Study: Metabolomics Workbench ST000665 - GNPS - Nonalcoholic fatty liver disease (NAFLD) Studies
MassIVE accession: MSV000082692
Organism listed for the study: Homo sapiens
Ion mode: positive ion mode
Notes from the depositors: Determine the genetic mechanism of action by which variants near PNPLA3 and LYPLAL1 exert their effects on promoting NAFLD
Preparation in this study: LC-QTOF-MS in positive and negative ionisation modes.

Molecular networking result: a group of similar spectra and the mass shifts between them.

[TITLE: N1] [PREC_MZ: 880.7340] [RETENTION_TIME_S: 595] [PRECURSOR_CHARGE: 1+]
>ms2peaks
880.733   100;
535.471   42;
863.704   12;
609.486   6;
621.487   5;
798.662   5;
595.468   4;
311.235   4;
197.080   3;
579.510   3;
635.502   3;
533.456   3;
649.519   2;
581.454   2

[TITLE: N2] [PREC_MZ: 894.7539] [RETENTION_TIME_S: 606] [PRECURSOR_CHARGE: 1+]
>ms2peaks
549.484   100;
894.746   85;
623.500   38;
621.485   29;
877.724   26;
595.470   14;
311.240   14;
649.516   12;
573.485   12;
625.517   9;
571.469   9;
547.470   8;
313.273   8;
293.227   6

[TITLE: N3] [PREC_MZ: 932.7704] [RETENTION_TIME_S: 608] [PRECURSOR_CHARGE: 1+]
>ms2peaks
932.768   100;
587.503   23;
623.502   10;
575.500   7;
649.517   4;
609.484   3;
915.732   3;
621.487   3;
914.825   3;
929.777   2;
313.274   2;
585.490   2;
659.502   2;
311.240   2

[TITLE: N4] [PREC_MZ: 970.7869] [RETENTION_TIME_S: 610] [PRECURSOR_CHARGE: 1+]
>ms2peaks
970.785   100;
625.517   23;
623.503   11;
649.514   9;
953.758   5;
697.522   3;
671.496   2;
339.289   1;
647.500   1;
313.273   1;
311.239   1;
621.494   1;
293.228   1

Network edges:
N4 - N2: 76.033 (+C6H4)
N4 - N3: 38.016 (+C3H2)
N2 - N1: 14.020 (+CH2)

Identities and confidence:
N4: Lipid: TG 60:11 (C63H100O6, [M+NH4]+).
N2: Fragments: 877.724 C57H97O6+, 621.485 C41H65O4+, 595.470 C39H63O4+. Level 3: TG 54:7 | C57H96O6 | [M+NH4]+.
N3: [M+NH4]+ of TG 57:9, C60H98O6 (rule-based lipid annotation).
N1: Fragments: 798.662 C50H88NO6+, 621.487 C41H65O4+, 609.486 C40H65O4+, 535.471 C34H63O4+. The ion is best explained as C56H98NO6+.
